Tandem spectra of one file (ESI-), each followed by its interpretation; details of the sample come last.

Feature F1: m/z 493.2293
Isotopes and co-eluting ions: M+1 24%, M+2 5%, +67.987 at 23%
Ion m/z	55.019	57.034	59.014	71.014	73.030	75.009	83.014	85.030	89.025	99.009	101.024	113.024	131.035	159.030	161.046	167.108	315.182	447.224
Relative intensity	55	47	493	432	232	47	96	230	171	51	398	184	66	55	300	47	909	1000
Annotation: The ion is C22H37O12-. Likely class: Prenol lipids. RT 7.5 min. Collision energy 60.
Assigned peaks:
- m/z 55.019 C3H3O-
- m/z 57.034 C3H5O-
- m/z 59.014 C2H3O2-
- m/z 71.014 C3H3O2-
- m/z 73.030 C3H5O2-
- m/z 75.009 C2H3O3-
- m/z 83.014 C4H3O2-
- m/z 85.030 C4H5O2-
- m/z 89.025 C3H5O3-
- m/z 99.009 C4H3O3-
- m/z 101.024 C4H5O3-
- m/z 113.024 C5H5O3-
- m/z 131.035 C5H7O4-
- m/z 159.030 C6H7O5-
- m/z 161.046 C6H9O5-
- m/z 167.108 C10H15O2-
- m/z 315.182 C16H27O6-
- m/z 447.224 C21H35O10- loss of CH2O2

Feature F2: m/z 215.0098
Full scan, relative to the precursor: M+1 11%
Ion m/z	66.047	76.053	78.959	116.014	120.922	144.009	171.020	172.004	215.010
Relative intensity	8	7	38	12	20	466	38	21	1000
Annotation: C10H3N2O4-; most likely C10H4N2O4 as [M-H]-. No structure assigned. RT 7.5 min. Collision energy 60.
Possible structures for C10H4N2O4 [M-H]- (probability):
- pyrrolo[3,4-f]isoindole-1,3,5,7-tetrone, O=c1[nH]c(=O)c2cc3c(=O)[nH]c(=O)c3cc12: 49%
- pyrrolo[3,4-e]isoindole-1,3,6,8-tetrone, O=c1[nH]c(=O)c2c1ccc1c(=O)[nH]c(=O)c12: 11%
- 3,5-diiminofuro[3,4-f][2]benzofuran-1,7-dione, N=c1oc(=O)c2cc3c(=O)oc(=N)c3cc12: 4%
- none of these: 36%

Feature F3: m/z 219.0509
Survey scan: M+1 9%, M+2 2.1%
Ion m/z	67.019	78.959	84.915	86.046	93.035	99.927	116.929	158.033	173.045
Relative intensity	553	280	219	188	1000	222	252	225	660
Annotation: The ion is C8H11O7-. Likely class: Organooxygen compounds. RT 7.5 min. Collision energy 60.
Assigned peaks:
- m/z 67.019 C4H3O-
- m/z 93.035 C6H5O-
- m/z 173.045 C7H9O5- loss of CH2O2

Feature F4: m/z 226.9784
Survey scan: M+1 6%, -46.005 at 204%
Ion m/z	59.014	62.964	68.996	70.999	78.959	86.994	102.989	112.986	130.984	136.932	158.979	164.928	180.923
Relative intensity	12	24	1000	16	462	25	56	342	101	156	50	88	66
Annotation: The ion is C4HF6O4-. Likely class: Carboxylic acids and derivatives. RT 7.5 min. Collision energy 60.
Assigned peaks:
- m/z 68.996 CF3-
- m/z 112.986 C2F3O2-

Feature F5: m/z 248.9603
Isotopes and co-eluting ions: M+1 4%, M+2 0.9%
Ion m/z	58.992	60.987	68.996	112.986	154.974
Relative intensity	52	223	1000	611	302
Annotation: The ion is C4F6NaO4-. This ion alone may not settle the call. RT 7.6 min. Collision energy 60.
Assigned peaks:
- m/z 68.996 CF3-
- m/z 112.986 C2F3O2-
- m/z 154.974 C2F4NaO2- loss of C2F2O2

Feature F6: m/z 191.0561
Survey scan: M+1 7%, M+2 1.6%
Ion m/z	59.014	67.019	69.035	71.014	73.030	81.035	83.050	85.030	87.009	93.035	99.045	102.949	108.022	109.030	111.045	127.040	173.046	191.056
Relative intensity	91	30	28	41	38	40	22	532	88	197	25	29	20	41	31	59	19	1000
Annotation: [M-H]- of Quinic acid (C7H12O6); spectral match. O=C(O)C1(O)CC(O)C(O)C(O)C1 Regioisomers cannot be ruled out by MS2. Belongs to Organic oxygen compounds / Organooxygen compounds. RT 7.6 min. Collision energy 60.
Assigned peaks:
- m/z 59.014 C2H3O2- acetate or sugar cross-ring ion
- m/z 67.019 C4H3O-
- m/z 69.035 C4H5O-
- m/z 71.014 C3H3O2-
- m/z 73.030 C3H5O2-
- m/z 81.035 C5H5O-
- m/z 83.050 C5H7O-
- m/z 85.030 C4H5O2-
- m/z 87.009 C3H3O3-
- m/z 93.035 C6H5O- loss of CH6O5
- m/z 99.045 C5H7O2- loss of C2H4O4
- m/z 109.030 C6H5O2- loss of CH6O4
- m/z 111.045 C6H7O2- loss of CH4O4
- m/z 127.040 C6H7O3- loss of CH2O2 + H2O
- m/z 173.046 C7H9O5- loss of H2O
- m/z 191.056 precursor

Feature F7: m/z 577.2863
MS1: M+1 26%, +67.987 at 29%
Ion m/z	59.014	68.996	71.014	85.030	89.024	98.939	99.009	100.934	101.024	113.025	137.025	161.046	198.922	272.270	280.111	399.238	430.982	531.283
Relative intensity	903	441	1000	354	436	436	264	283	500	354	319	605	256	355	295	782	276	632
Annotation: The ion is C27H45O13-. RT 7.6 min. Collision energy 60.
Assigned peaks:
- m/z 59.014 C2H3O2-
- m/z 71.014 C3H3O2-
- m/z 85.030 C4H5O2-
- m/z 89.024 C3H5O3-
- m/z 99.009 C4H3O3-
- m/z 101.024 C4H5O3-
- m/z 113.025 C5H5O3-
- m/z 137.025 C7H5O3-
- m/z 161.046 C6H9O5-
- m/z 280.111 C18H16O3-•
- m/z 399.238 C21H35O7-
- m/z 531.283 C26H43O11- loss of CH2O2

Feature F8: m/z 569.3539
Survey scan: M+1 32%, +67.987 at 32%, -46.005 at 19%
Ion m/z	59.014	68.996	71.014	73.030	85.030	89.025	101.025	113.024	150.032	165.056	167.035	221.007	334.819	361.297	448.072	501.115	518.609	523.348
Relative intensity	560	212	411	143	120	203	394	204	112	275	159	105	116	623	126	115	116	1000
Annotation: The ion is C27H53O12-. RT 7.6 min. Collision energy 60.
Assigned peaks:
- m/z 59.014 C2H3O2-
- m/z 71.014 C3H3O2-
- m/z 73.030 C3H5O2-
- m/z 85.030 C4H5O2-
- m/z 89.025 C3H5O3-
- m/z 101.025 C4H5O3-
- m/z 113.024 C5H5O3-
- m/z 150.032 C8H6O3-•
- m/z 165.056 C9H9O3-
- m/z 167.035 C8H7O4-
- m/z 361.297 C20H41O5-
- m/z 523.348 C26H51O10- loss of CH2O2

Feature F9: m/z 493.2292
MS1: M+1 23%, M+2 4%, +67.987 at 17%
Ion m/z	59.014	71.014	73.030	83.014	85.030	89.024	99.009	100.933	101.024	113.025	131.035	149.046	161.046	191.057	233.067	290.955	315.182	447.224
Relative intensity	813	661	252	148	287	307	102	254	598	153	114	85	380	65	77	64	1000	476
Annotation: The ion is C22H37O12-. Likely class: Prenol lipids. RT 7.7 min. Collision energy 60.
Assigned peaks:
- m/z 59.014 C2H3O2-
- m/z 71.014 C3H3O2-
- m/z 73.030 C3H5O2-
- m/z 83.014 C4H3O2-
- m/z 85.030 C4H5O2-
- m/z 89.024 C3H5O3-
- m/z 99.009 C4H3O3-
- m/z 101.024 C4H5O3-
- m/z 113.025 C5H5O3-
- m/z 131.035 C5H7O4-
- m/z 149.046 C5H9O5-
- m/z 161.046 C6H9O5-
- m/z 191.057 C7H11O6-
- m/z 233.067 C9H13O7-
- m/z 315.182 C16H27O6-
- m/z 447.224 C21H35O10- loss of CH2O2

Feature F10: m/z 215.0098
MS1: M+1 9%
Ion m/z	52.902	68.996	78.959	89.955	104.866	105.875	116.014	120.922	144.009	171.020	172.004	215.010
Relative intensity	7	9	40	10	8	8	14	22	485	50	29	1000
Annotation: C10H3N2O4-; most likely C10H4N2O4 as [M-H]-. No structure assigned. RT 7.7 min. Collision energy 60.
Possible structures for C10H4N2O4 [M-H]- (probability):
- pyrrolo[3,4-f]isoindole-1,3,5,7-tetrone, O=c1[nH]c(=O)c2cc3c(=O)[nH]c(=O)c3cc12: 49%
- pyrrolo[3,4-e]isoindole-1,3,6,8-tetrone, O=c1[nH]c(=O)c2c1ccc1c(=O)[nH]c(=O)c12: 11%
- 3,5-diiminofuro[3,4-f][2]benzofuran-1,7-dione, N=c1oc(=O)c2cc3c(=O)oc(=N)c3cc12: 4%
- none of these: 36%

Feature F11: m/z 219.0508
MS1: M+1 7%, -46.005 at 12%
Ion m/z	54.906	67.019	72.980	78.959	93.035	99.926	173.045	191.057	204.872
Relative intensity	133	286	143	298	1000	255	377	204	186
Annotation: The ion is C8H11O7-. Likely class: Organooxygen compounds. RT 7.7 min. Collision energy 60.
Assigned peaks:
- m/z 67.019 C4H3O-
- m/z 93.035 C6H5O-
- m/z 173.045 C7H9O5- loss of CH2O2
- m/z 191.057 C7H11O6- loss of CO

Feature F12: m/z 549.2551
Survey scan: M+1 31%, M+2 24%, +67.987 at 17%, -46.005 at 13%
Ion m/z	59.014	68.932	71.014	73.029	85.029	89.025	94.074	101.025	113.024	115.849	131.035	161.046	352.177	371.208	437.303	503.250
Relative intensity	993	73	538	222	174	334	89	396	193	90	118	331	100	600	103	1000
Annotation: Level 3: related to the [M+HCOO]- ion of [(1S,5R)-6,6-Dimethylbicyclo[3.1.1]hept-2-en-2-yl]methyl 6-O-alpha-L-arabinopyranosyl-beta-D-glucopyranoside, CC1(C)C2CC=C(COC3OC(COC4OCC(O)C(O)C4O)C(O)C(O)C3O)C1C2, with +C3H6O (+58.0419 Da). Ion C25H41O13-, neutral C24H40O11. The link is tentative. RT 7.7 min. Collision energy 60.
Assigned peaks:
- m/z 59.014 C2H3O2-
- m/z 71.014 C3H3O2-
- m/z 73.029 C3H5O2-
- m/z 85.029 C4H5O2-
- m/z 89.025 C3H5O3-
- m/z 101.025 C4H5O3-
- m/z 113.024 C5H5O3-
- m/z 131.035 C5H7O4-
- m/z 161.046 C6H9O5-
- m/z 371.208 C19H31O7-
- m/z 503.250 C24H39O11- loss of CH2O2

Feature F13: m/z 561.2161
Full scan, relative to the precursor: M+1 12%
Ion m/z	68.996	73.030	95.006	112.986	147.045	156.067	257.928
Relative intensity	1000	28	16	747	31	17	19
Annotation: The ion is C23H38NaO14-. This ion alone may not settle the call. RT 7.7 min. Collision energy 60.
Assigned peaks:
- m/z 68.996 CH2NaO2-
- m/z 112.986 C2H2NaO4-

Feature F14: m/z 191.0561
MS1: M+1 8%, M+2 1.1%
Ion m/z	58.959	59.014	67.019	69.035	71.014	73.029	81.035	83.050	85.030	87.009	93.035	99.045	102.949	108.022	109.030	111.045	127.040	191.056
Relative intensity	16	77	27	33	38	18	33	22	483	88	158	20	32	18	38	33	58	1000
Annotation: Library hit: Quinic acid; C7H12O6; [M-H]-; O=C(O)C1(O)CC(O)C(O)C(O)C1. Regioisomers cannot be ruled out by MS2. Class: Organic oxygen compounds / Organooxygen compounds. RT 7.8 min. Collision energy 60.
Assigned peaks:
- m/z 59.014 C2H3O2- acetate or sugar cross-ring ion
- m/z 67.019 C4H3O-
- m/z 69.035 C4H5O-
- m/z 71.014 C3H3O2-
- m/z 73.029 C3H5O2-
- m/z 81.035 C5H5O-
- m/z 83.050 C5H7O-
- m/z 85.030 C4H5O2-
- m/z 87.009 C3H3O3-
- m/z 93.035 C6H5O- loss of CH6O5
- m/z 99.045 C5H7O2- loss of C2H4O4
- m/z 109.030 C6H5O2- loss of CH6O4
- m/z 111.045 C6H7O2- loss of CH4O4
- m/z 127.040 C6H7O3- loss of CH2O2 + H2O
- m/z 191.056 precursor

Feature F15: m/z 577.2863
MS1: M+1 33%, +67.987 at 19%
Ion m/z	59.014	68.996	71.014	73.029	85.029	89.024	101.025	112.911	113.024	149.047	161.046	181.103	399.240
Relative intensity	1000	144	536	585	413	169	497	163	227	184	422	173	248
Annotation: The ion is C27H45O13-. RT 7.8 min. Collision energy 60.
Assigned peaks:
- m/z 59.014 C2H3O2-
- m/z 71.014 C3H3O2-
- m/z 73.029 C3H5O2-
- m/z 85.029 C4H5O2-
- m/z 89.024 C3H5O3-
- m/z 101.025 C4H5O3-
- m/z 113.024 C5H5O3-
- m/z 161.046 C6H9O5-
- m/z 399.240 C21H35O7-

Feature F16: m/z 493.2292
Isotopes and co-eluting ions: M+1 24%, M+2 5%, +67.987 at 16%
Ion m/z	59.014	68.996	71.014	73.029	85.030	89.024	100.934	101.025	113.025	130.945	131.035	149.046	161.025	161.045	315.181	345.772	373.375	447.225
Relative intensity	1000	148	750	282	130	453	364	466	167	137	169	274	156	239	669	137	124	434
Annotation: The ion is C22H37O12-. Likely class: Prenol lipids. RT 7.8 min. Collision energy 60.
Assigned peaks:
- m/z 59.014 C2H3O2-
- m/z 71.014 C3H3O2-
- m/z 73.029 C3H5O2-
- m/z 85.030 C4H5O2-
- m/z 89.024 C3H5O3-
- m/z 101.025 C4H5O3-
- m/z 113.025 C5H5O3-
- m/z 131.035 C5H7O4-
- m/z 149.046 C5H9O5-
- m/z 161.025 C9H5O3-
- m/z 161.045 C6H9O5-
- m/z 315.181 C16H27O6-
- m/z 447.225 C21H35O10- loss of CH2O2

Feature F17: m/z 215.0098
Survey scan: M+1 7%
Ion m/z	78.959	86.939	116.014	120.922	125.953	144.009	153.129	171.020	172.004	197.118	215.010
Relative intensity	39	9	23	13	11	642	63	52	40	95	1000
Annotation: C10H3N2O4-; most likely C10H4N2O4 as [M-H]-. No structure assigned. RT 7.8 min. Collision energy 60.
Possible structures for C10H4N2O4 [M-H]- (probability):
- pyrrolo[3,4-f]isoindole-1,3,5,7-tetrone, O=c1[nH]c(=O)c2cc3c(=O)[nH]c(=O)c3cc12: 49%
- pyrrolo[3,4-e]isoindole-1,3,6,8-tetrone, O=c1[nH]c(=O)c2c1ccc1c(=O)[nH]c(=O)c12: 11%
- 3,5-diiminofuro[3,4-f][2]benzofuran-1,7-dione, N=c1oc(=O)c2cc3c(=O)oc(=N)c3cc12: 4%
- none of these: 36%

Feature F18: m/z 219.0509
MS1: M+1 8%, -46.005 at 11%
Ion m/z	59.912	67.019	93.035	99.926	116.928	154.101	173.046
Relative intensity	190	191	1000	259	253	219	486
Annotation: The ion is C8H11O7-. RT 7.8 min. Collision energy 60.
Assigned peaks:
- m/z 67.019 C4H3O-
- m/z 93.035 C6H5O-
- m/z 173.046 C7H9O5- loss of CH2O2

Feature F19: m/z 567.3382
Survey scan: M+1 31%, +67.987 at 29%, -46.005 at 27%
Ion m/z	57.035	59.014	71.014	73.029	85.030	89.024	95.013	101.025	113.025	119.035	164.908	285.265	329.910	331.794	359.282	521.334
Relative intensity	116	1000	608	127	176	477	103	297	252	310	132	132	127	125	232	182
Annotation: The ion is C27H51O12-. RT 7.9 min. Collision energy 60.
Assigned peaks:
- m/z 57.035 C3H5O-
- m/z 59.014 C2H3O2-
- m/z 71.014 C3H3O2-
- m/z 73.029 C3H5O2-
- m/z 85.030 C4H5O2-
- m/z 89.024 C3H5O3-
- m/z 95.013 C5H3O2-
- m/z 101.025 C4H5O3-
- m/z 113.025 C5H5O3-
- m/z 119.035 C4H7O4-
- m/z 521.334 C26H49O10- loss of CH2O2

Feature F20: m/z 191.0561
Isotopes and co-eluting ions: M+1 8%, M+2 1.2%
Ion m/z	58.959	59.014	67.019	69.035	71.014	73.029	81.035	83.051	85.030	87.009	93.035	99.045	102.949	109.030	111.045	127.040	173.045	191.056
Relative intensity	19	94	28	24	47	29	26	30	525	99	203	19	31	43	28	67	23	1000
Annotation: C7H12O6, seen as [M-H]-. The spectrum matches Quinic acid, OC1CC(O)(C(=O)O)CC(O)C1O (MSI level 2). Belongs to Organooxygen compounds. RT 7.9 min. Collision energy 60.
Assigned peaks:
- m/z 59.014 C2H3O2- acetate or sugar cross-ring ion
- m/z 67.019 C4H3O-
- m/z 69.035 C4H5O-
- m/z 71.014 C3H3O2-
- m/z 73.029 C3H5O2-
- m/z 81.035 C5H5O-
- m/z 83.051 C5H7O-
- m/z 85.030 C4H5O2-
- m/z 87.009 C3H3O3-
- m/z 93.035 C6H5O- loss of CH6O5
- m/z 99.045 C5H7O2- loss of C2H4O4
- m/z 109.030 C6H5O2- loss of CH6O4
- m/z 111.045 C6H7O2- loss of CH4O4
- m/z 127.040 C6H7O3- loss of CH2O2 + H2O
- m/z 173.045 C7H9O5- loss of H2O
- m/z 191.056 precursor

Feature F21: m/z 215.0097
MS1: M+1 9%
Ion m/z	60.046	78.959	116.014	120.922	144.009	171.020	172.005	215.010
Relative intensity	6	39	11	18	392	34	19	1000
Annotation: C10H3N2O4-; most likely C10H4N2O4 as [M-H]-. No structure assigned. RT 8.0 min. Collision energy 60.
Possible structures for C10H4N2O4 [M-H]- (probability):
- pyrrolo[3,4-f]isoindole-1,3,5,7-tetrone, O=c1[nH]c(=O)c2cc3c(=O)[nH]c(=O)c3cc12: 49%
- pyrrolo[3,4-e]isoindole-1,3,6,8-tetrone, O=c1[nH]c(=O)c2c1ccc1c(=O)[nH]c(=O)c12: 11%
- 3,5-diiminofuro[3,4-f][2]benzofuran-1,7-dione, N=c1oc(=O)c2cc3c(=O)oc(=N)c3cc12: 4%
- none of these: 36%

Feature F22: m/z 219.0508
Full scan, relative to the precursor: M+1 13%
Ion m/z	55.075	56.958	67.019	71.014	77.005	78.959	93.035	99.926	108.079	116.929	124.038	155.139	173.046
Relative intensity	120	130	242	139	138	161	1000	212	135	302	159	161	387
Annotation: The ion is C8H11O7-. Likely class: Organooxygen compounds. RT 8.0 min. Collision energy 60.
Assigned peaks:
- m/z 67.019 C4H3O-
- m/z 71.014 C3H3O2-
- m/z 93.035 C6H5O-
- m/z 173.046 C7H9O5- loss of CH2O2

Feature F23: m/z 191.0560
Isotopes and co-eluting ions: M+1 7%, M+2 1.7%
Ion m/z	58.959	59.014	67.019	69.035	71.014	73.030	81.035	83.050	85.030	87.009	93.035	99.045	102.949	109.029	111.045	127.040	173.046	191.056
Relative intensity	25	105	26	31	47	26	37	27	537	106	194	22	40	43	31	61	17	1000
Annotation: Putatively Quinic acid (C7H12O6, [M-H]-): O=C(O)C1(O)CC(O)C(O)C(O)C1. Class: Organooxygen compounds. RT 8.1 min. Collision energy 60.
Assigned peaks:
- m/z 59.014 C2H3O2- acetate or sugar cross-ring ion
- m/z 67.019 C4H3O-
- m/z 69.035 C4H5O-
- m/z 71.014 C3H3O2-
- m/z 73.030 C3H5O2-
- m/z 81.035 C5H5O-
- m/z 83.050 C5H7O-
- m/z 85.030 C4H5O2-
- m/z 87.009 C3H3O3-
- m/z 93.035 C6H5O- loss of CH6O5
- m/z 99.045 C5H7O2- loss of C2H4O4
- m/z 109.029 C6H5O2- loss of CH6O4
- m/z 111.045 C6H7O2- loss of CH4O4
- m/z 127.040 C6H7O3- loss of CH2O2 + H2O
- m/z 173.046 C7H9O5- loss of H2O
- m/z 191.056 precursor

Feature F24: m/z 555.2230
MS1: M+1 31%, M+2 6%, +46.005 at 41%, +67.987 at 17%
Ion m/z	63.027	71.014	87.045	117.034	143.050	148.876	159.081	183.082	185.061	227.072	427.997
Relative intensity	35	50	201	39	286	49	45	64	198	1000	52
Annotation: Best ion formula, uncertain: C30H35O10-. RT 8.1 min. Collision energy 60.
Assigned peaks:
- m/z 71.014 C3H3O2-
- m/z 87.045 C4H7O2-
- m/z 143.050 C10H7O-
- m/z 159.081 C11H11O-
- m/z 183.082 C13H11O-
- m/z 185.061 C12H9O2-
- m/z 227.072 C14H11O3-

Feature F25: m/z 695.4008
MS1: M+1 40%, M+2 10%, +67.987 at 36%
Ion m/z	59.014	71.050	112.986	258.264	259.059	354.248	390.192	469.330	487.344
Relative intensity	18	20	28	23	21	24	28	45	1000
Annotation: C37H59O12-; most likely C36H58O10 as [M+HCOO]-. No structure assigned. RT 8.1 min. Collision energy 60.
Assigned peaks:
- m/z 487.344 C30H47O5-
Possible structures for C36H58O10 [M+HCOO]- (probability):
- Pedunculoside, CC1CCC2(C(=O)OC3OC(CO)C(O)C(O)C3O)CCC3(C)C(=CCC4C5(C)CCC(O)C(C)(CO)C5CCC43C)C2C1(C)O: 19%
- Rosamultin, CC1CCC2(C(=O)OC3OC(CO)C(O)C(O)C3O)CCC3(C)C(=CCC4C5(C)CC(O)C(O)C(C)(C)C5CCC43C)C2C1(C)O: 9%
- none of these: 72%

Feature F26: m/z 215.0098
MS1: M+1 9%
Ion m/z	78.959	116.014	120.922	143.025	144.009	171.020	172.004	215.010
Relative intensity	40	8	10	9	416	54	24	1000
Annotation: C10H3N2O4-; most likely C10H4N2O4 as [M-H]-. No structure assigned. RT 8.1 min. Collision energy 60.
Possible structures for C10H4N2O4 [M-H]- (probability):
- pyrrolo[3,4-f]isoindole-1,3,5,7-tetrone, O=c1[nH]c(=O)c2cc3c(=O)[nH]c(=O)c3cc12: 49%
- pyrrolo[3,4-e]isoindole-1,3,6,8-tetrone, O=c1[nH]c(=O)c2c1ccc1c(=O)[nH]c(=O)c12: 11%
- 3,5-diiminofuro[3,4-f][2]benzofuran-1,7-dione, N=c1oc(=O)c2cc3c(=O)oc(=N)c3cc12: 4%
- none of these: 36%

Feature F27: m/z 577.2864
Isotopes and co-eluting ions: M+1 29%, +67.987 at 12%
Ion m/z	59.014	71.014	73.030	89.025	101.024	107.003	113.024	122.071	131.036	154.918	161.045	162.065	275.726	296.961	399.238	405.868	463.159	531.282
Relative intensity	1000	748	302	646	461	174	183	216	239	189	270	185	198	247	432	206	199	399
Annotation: The ion is C27H45O13-. RT 8.1 min. Collision energy 60.
Assigned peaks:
- m/z 59.014 C2H3O2-
- m/z 71.014 C3H3O2-
- m/z 73.030 C3H5O2-
- m/z 89.025 C3H5O3-
- m/z 101.024 C4H5O3-
- m/z 113.024 C5H5O3-
- m/z 131.036 C5H7O4-
- m/z 161.045 C6H9O5-
- m/z 531.282 C26H43O11- loss of CH2O2

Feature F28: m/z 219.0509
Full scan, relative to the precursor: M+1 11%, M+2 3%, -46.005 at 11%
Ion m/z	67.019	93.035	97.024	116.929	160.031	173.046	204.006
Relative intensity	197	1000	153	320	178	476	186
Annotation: The ion is C8H11O7-. RT 8.1 min. Collision energy 60.
Assigned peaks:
- m/z 67.019 C4H3O-
- m/z 93.035 C6H5O-
- m/z 173.046 C7H9O5- loss of CH2O2

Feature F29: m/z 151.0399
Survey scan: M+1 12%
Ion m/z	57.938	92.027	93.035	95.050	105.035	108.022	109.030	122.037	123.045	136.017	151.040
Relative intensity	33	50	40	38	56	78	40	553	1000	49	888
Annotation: The ion is C8H7O3-. RT 8.2 min. Collision energy 60.
Assigned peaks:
- m/z 105.035 C7H5O- loss of CH2O2
- m/z 109.030 C6H5O2- loss of C2H2O
- m/z 122.037 C7H6O2-•
- m/z 123.045 C7H7O2- loss of CO
- m/z 151.040 precursor

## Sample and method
Source: Quercus ilex
Mass spectrometer: Thermo Q Exactive Orbitrap
Method: negative mode
Treatment: combined stress (P. cinnamomi inoculation plus drought)
Material: leaf
Time: day 12
This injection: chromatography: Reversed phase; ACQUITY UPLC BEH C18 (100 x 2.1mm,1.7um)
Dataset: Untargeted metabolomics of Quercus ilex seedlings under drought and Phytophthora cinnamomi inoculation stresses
